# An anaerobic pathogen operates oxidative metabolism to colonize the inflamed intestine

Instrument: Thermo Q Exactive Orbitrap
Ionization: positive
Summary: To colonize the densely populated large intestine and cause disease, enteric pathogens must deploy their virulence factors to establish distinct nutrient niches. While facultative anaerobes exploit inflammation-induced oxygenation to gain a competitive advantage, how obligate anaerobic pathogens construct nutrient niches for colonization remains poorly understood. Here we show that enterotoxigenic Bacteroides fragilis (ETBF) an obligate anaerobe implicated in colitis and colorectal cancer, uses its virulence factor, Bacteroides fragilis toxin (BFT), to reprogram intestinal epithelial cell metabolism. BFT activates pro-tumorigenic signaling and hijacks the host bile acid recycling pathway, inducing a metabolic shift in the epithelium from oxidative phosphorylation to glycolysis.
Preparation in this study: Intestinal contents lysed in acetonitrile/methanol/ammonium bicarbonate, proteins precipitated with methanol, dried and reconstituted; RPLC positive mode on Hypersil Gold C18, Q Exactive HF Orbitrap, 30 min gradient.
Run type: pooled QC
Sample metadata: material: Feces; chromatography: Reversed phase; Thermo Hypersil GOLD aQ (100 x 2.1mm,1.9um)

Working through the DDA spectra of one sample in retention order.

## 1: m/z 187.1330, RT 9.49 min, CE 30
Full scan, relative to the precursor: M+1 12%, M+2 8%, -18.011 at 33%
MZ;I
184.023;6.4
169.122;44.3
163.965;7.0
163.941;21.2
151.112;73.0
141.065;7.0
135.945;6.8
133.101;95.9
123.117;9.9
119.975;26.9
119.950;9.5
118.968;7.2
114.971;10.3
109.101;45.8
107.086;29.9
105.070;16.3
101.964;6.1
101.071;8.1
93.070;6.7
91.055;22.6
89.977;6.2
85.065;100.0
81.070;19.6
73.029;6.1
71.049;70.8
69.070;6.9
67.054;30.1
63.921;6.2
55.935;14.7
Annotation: C10H19O3+; most likely C10H18O3 as [M+H]+. No structure assigned.
Peaks: 169.122 C10H17O2+ (H2O lost); 151.112 C10H15O+ (2 H2O lost); 133.101 C10H13+ (3 H2O lost); 123.117 C9H15+ (CH2O2 + H2O lost); 109.101 C8H13+ (C2H6O3 lost); 107.086 C8H11+ (C2H8O3 lost); 105.070 C8H9+ (C2H10O3 lost); 93.070 C7H9+ (C3H10O3 lost); 91.055 C7H7+ (C3H12O3 lost); 85.065 C5H9O+; 81.070 C6H9+; 73.029 C3H5O2+; 71.049 C4H7O+; 69.070 C5H9+; 67.054 C5H7+

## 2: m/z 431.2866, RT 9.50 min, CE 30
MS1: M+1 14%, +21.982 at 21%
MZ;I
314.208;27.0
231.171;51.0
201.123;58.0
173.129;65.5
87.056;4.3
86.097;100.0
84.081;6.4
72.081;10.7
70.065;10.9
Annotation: C20H39N4O6+; most likely C20H38N4O6 as [M+H]+. No structure assigned.
Peaks: 314.208 C15H28N3O4+; 231.171 C11H23N2O3+; 201.123 C9H17N2O3+; 173.129 C8H17N2O2+; 87.056 C3H7N2O+; 86.097 C5H12N+; 84.081 C5H10N+; 72.081 C4H10N+; 70.065 C4H8N+

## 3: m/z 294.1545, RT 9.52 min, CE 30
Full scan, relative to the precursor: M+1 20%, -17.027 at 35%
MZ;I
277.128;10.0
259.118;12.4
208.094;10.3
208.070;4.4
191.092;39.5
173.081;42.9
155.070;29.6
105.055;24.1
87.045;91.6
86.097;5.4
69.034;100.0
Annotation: Ion formula C12H24NO7+; adduct and structure open.
Peaks: 277.128 C12H21O7+ (NH3 lost); 259.118 C12H19O6+ (H2O + NH3 lost); 191.092 C8H15O5+; 173.081 C8H13O4+; 155.070 C8H11O3+; 105.055 C4H9O3+; 87.045 C4H7O2+; 69.034 C4H5O+

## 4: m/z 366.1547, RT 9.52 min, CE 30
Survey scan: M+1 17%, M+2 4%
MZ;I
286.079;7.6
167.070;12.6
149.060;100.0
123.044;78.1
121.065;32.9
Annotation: Ion formula C18H24NO7+; adduct and structure open.
Peaks: 167.070 C9H11O3+; 149.060 C9H9O2+; 123.044 C7H7O2+; 121.065 C8H9O+

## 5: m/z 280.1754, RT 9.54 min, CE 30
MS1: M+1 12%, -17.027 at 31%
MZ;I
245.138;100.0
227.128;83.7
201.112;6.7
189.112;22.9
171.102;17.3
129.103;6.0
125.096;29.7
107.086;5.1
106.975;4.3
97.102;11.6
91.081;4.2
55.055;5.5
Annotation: C12H26NO6+; most likely C12H22O6 as [M+NH4]+. No structure assigned.
Peaks: 245.138 C12H21O5+ (H2O + NH3 lost); 227.128 C12H19O4+ (2 H2O + NH3 lost); 201.112 C10H17O4+ (C2H9NO2 lost); 189.112 C9H17O4+ (C3H9NO2 lost); 171.102 C9H15O3+; 125.096 C8H13O+; 107.086 C8H11+; 97.102 C7H13+; 55.055 C4H7+

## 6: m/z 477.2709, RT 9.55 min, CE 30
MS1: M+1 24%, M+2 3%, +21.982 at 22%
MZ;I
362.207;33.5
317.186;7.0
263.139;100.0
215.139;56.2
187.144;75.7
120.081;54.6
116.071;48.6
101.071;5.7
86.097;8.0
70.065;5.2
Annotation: C24H37N4O6+; most likely C24H36N4O6 as [M+H]+. No structure assigned. Class: Polypeptides.
Chance of each structure for C24H36N4O6 [M+H]+: CCC(C)C(NC(=O)C(N)C(C)O)C(=O)NC(Cc1ccccc1)C(=O)N1CCCC1C(=O)O (in silico) (0.19); CC(C)CC(NC(=O)C(N)C(C)O)C(=O)NC(Cc1ccccc1)C(=O)N1CCCC1C(=O)O (in silico) (0.03); something else (0.78)
Peaks: 362.207 C19H28N3O4+; 317.186 C18H25N2O3+; 263.139 C14H19N2O3+; 215.139 C10H19N2O3+; 187.144 C9H19N2O2+; 120.081 C8H10N+; 116.071 C5H10NO2+; 101.071 C4H9N2O+; 86.097 C5H12N+; 70.065 C4H8N+

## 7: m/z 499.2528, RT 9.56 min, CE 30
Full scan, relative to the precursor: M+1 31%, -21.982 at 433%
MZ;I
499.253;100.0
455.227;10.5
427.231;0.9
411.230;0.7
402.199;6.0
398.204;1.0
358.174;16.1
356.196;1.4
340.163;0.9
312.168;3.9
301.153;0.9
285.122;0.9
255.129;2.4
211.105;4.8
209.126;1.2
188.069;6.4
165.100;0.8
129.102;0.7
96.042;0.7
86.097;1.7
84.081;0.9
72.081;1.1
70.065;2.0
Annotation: C24H36N4NaO6+; most likely C24H36N4O6 as [M+Na]+. No structure assigned.
Chance of each structure for C24H36N4O6 [M+Na]+: CCC(C)C(N)C(=O)NC(C(=O)NC(Cc1ccccc1)C(=O)N1CCCC1C(=O)O)C(C)O (in silico) (0.10); CCC(C)C(NC(=O)C(N)C(C)O)C(=O)NC(Cc1ccccc1)C(=O)N1CCCC1C(=O)O (in silico) (0.04); something else (0.86)
Peaks: 499.253 C24H36N4NaO6+ precursor; 455.227 C22H32N4NaO5+ (C2H4O lost); 427.231 C21H32N4NaO4+ (C3H4O2 lost); 402.199 C19H29N3NaO5+ (C5H7NO lost); 358.174 C17H25N3NaO4+; 356.196 C20H26N3O3+; 340.163 C17H23N3NaO3+; 312.168 C16H23N3NaO2+; 301.153 C15H22N2NaO3+; 255.129 C7H19N4O6+; 211.105 C8H16N2NaO3+; 209.126 C9H18N2NaO2+; 188.069 C9H11NNaO2+; 165.100 C7H14N2NaO+; 129.102 C6H13N2O+; 96.042 C3H7NNaO+; 86.097 C5H12N+; 84.081 C5H10N+; 72.081 C4H10N+; 70.065 C4H8N+

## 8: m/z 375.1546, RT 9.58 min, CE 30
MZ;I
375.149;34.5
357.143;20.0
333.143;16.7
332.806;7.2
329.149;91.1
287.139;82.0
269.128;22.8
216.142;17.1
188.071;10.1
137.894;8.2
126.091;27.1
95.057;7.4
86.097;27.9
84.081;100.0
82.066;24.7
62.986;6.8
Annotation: Level 4: C19H22N2O6 | [M+H]+.
Peaks: 329.149 C18H21N2O4+ (CH2O2 lost); 287.139 C16H19N2O3+ (C3H4O3 lost); 269.128 C16H17N2O2+; 188.071 C11H10NO2+; 126.091 C7H12NO+; 86.097 C5H12N+; 84.081 C5H10N+; 82.066 C5H8N+

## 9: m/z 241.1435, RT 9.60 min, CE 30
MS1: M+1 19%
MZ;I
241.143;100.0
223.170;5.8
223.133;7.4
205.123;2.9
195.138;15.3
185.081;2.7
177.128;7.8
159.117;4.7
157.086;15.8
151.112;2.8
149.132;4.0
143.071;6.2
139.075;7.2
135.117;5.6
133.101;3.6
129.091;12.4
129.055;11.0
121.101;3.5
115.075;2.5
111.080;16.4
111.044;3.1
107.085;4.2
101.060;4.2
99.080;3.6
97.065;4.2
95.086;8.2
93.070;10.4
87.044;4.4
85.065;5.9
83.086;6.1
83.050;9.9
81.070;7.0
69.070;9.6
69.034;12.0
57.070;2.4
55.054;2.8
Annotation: C13H21O4+; most likely C13H20O4 as [M+H]+. No structure assigned.
Peaks: 241.143 C13H21O4+ precursor; 223.133 C13H19O3+ (H2O lost); 205.123 C13H17O2+ (2 H2O lost); 195.138 C12H19O2+ (CH2O2 lost); 185.081 C9H13O4+ (C4H8 lost); 177.128 C12H17O+ (CH2O2 + H2O lost); 159.117 C12H15+ (CH6O4 lost); 157.086 C8H13O3+ (C5H8O lost); 151.112 C10H15O+ (C3H6O3 lost); 149.132 C11H17+ (C2H4O4 lost); 143.071 C7H11O3+ (C6H10O lost); 139.075 C8H11O2+; 135.117 C10H15+; 133.101 C10H13+; 129.091 C7H13O2+; 129.055 C6H9O3+; 121.101 C9H13+; 115.075 C6H11O2+; 111.080 C7H11O+; 111.044 C6H7O2+; 107.085 C8H11+; 101.060 C5H9O2+; 99.080 C6H11O+; 97.065 C6H9O+; 95.086 C7H11+; 93.070 C7H9+; 87.044 C4H7O2+; 85.065 C5H9O+; 83.086 C6H11+; 83.050 C5H7O+; 81.070 C6H9+; 69.070 C5H9+; 69.034 C4H5O+; 57.070 C4H9+; 55.054 C4H7+

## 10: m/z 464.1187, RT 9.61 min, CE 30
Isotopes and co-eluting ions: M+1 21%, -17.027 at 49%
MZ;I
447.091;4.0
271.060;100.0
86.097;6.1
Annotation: Ion formula C21H22NO11+; adduct and structure open.
Peaks: 447.091 C21H19O11+ (NH3 lost); 271.060 C15H11O5+

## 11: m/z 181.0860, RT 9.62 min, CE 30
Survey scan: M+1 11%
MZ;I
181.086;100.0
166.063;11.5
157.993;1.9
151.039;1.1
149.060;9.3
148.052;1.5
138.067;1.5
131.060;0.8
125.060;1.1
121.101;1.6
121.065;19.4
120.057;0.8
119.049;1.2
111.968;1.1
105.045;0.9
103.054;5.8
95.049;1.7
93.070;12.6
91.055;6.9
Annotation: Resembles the [M+H-H2O]+ spectrum of Sinapyl alcohol (COc1cc(C=CCO)cc(OC)c1O, m/z 193.0859); the precursor differs by -C. (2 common, 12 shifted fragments) That gives C10H13O3+. The link is tentative.
Peaks: 181.086 C10H13O3+ precursor; 166.063 C9H10O3+•; 149.060 C9H9O2+ (CH4O lost); 125.060 C7H9O2+ (C3H4O lost); 121.065 C8H9O+ (C2H4O2 lost); 119.049 C8H7O+ (C2H6O2 lost); 103.054 C8H7+ (C2H6O3 lost); 95.049 C6H7O+ (C4H6O2 lost); 93.070 C7H9+ (C3H4O3 lost); 91.055 C7H7+ (C3H6O3 lost)

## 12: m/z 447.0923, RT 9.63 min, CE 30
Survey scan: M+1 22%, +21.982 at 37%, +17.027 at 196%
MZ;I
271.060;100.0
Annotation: Tentative composition C21H19O11+.
Peaks: 271.060 C15H11O5+
